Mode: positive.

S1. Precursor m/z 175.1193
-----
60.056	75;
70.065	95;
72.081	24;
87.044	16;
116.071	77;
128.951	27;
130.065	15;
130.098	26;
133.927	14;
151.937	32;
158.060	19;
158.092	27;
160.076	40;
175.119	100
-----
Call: Formula C6H14N4O2, ion [M+H]+. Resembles Arginine (C(CCNC(=N)N)C(N)C(=O)O) but not peak for peak; possibly an isomer. Elutes at 26 s.
Assigned peaks: 70.065 C4H8N+ | 72.081 C4H10N+ | 116.071 C5H10NO2+ (CH5N3 lost) | 130.098 C5H12N3O+ (CH3NO lost) | 158.092 C6H12N3O2+ (NH3 lost) | 175.119 precursor

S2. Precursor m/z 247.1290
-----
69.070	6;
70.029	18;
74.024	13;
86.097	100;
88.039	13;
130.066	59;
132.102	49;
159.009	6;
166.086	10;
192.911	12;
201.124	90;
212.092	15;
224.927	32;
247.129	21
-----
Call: Ion C10H19N2O5+, likely [M+H]+ of C10H18N2O5; structure open. (p = 0.94). Elutes at 51 s.
Assigned peaks: 69.070 C5H9+ | 70.029 C3H4NO+ | 74.024 C2H4NO2+ | 86.097 C5H12N+ | 88.039 C3H6NO2+ | 130.066 C9H8N+ | 132.102 C6H14NO2+ | 166.086 C9H12NO2+ (CH7NO3 lost) | 201.124 C9H17N2O3+ (CH2O2 lost) | 212.092 C10H14NO4+ (H2O + NH3 lost) | 247.129 precursor
Chance of each structure for C10H18N2O5 [M+H]+: beta-Aspartylleucine, CC(C)CC(NC(=O)CC(N)C(=O)O)C(=O)O (0.43) | Asp-Ile, CCC(C)C(NC(=O)C(N)CC(=O)O)C(=O)O (0.03) | other (0.54)

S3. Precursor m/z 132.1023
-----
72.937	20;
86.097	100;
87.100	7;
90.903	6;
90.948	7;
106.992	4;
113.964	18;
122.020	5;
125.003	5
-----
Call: Ion C6H14NO2+, likely [M+H]+ of C6H13NO2; structure open. Likely class: Carboxylic acids and derivatives. (p = 0.99). Elutes at 45 s.
Assigned peaks: 86.097 C5H12N+ (CH2O2 lost)
Chance of each structure for C6H13NO2 [M+H]+: Leucine, CC(C)CC(N)C(=O)O (0.29) | Isoleucine, CCC(C)C(N)C(=O)O (0.12) | Norleucine, CCCCC(N)C(=O)O (0.05) | other (0.54)

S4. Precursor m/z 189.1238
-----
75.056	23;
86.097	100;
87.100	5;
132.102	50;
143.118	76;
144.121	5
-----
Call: The ion is C8H17N2O3+. (p = 1.00). Elutes at 33 s.
Assigned peaks: 75.056 C2H7N2O+ | 86.097 C5H12N+ | 132.102 C6H14NO2+ (C2H3NO lost) | 143.118 C7H15N2O+ (CH2O2 lost)

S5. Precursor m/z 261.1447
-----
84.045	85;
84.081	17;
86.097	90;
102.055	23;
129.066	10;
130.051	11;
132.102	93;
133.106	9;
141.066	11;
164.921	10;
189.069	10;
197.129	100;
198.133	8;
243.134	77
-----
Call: Ion C11H21N2O5+, likely [M+H]+ of C11H20N2O5; structure open. (p = 0.95). Elutes at 43 s.
Assigned peaks: 84.045 C4H6NO+ | 84.081 C5H10N+ | 86.097 C5H12N+ | 102.055 C4H8NO2+ | 129.066 C5H9N2O2+ | 130.051 C5H8NO3+ | 132.102 C6H14NO2+ | 141.066 C6H9N2O2+ | 197.129 C10H17N2O2+ (CH2O2 + H2O lost) | 243.134 C11H19N2O4+ (H2O lost)
Chance of each structure for C11H20N2O5 [M+H]+: glutamylisoleucine, CCC(C)C(NC(=O)C(N)CCC(=O)O)C(=O)O (0.43) | Glu-Leu, CC(C)CC(NC(=O)C(N)CCC(=O)O)C(=O)O (0.03) | gamma-Glu-Ile, CCC(C)C(NC(=O)CCC(N)C(=O)O)C(=O)O (0.03) | other (0.51)

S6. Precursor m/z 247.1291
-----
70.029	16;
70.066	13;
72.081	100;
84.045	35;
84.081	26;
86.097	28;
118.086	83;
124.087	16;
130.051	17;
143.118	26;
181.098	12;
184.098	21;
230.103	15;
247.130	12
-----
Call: Ion C10H19N2O5+, likely [M+H]+ of C10H18N2O5; structure open. (p = 0.97). Elutes at 29 s.
Assigned peaks: 70.029 C3H4NO+ | 70.066 C4H8N+ | 72.081 C4H10N+ | 84.045 C4H6NO+ | 84.081 C5H10N+ | 86.097 C5H12N+ | 118.086 C5H12NO2+ | 130.051 C5H8NO3+ | 143.118 C7H15N2O+ | 181.098 C9H13N2O2+ (CH6O3 lost) | 184.098 C9H14NO3+ (CH5NO2 lost) | 230.103 C10H16NO5+ (NH3 lost) | 247.130 precursor
Chance of each structure for C10H18N2O5 [M+H]+: gamma-glutamylvaline, CC(C)C(NC(=O)CCC(N)C(=O)O)C(=O)O (0.26) | 2-amino-5-[[(1S)-1-carboxybutyl]amino]-5-oxopentanoic acid, CCCC(NC(=O)CCC(N)C(=O)O)C(=O)O (0.11) | other (0.63)

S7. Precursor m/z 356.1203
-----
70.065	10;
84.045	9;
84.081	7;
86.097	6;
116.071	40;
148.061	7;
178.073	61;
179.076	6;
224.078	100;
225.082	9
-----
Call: Ion C13H18N5O7+, likely [M+H]+ of C13H17N5O7; structure open. (p = 0.96). Elutes at 48 s.
Assigned peaks: 70.065 C4H8N+ | 84.045 C4H6NO+ | 84.081 C5H10N+ | 86.097 C5H12N+ | 116.071 C5H10NO2+ | 178.073 C7H8N5O+ | 224.078 C8H10N5O3+
Chance of each structure for C13H17N5O7 [M+H]+: CC(Nc1nc(O)c2ncn(C3OC(CO)C(O)C3O)c2n1)C(=O)O (0.39) | CC(C(=O)O)C12N=CN(C3OC(CO)C(O)C3O)C1=NC(=N)NC2=O (0.04) | other (0.57)

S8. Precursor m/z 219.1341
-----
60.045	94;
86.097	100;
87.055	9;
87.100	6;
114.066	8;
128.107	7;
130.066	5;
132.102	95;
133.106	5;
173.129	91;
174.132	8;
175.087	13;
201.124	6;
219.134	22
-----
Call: Serylleucine, C9H18N2O4, [M+H]+, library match (level 2). SMILES CC(C)CC(NC(=O)C(N)CO)C(=O)O Could also be Ser-Ile (CCC(C)C(NC(=O)C(N)CO)C(=O)O). Elutes at 31 s.
Assigned peaks: 60.045 C2H6NO+ | 86.097 C5H12N+ | 87.055 C3H7N2O+ | 128.107 C7H14NO+ (C2H5NO3 lost) | 132.102 C6H14NO2+ (C3H5NO2 lost) | 173.129 C8H17N2O2+ (CH2O2 lost) | 201.124 C9H17N2O3+ (H2O lost) | 219.134 precursor

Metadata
Species: Mus musculus
Mass spectrometer: Q Exactive
Study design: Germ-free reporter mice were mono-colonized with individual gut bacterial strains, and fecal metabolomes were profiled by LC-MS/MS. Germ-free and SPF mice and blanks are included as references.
Treatment: mono-colonized with Clostridium sporogenes
Material: feces
Dataset: Mono-Colonized GF Reporter Mice
Tags: Germ-free, Mouse
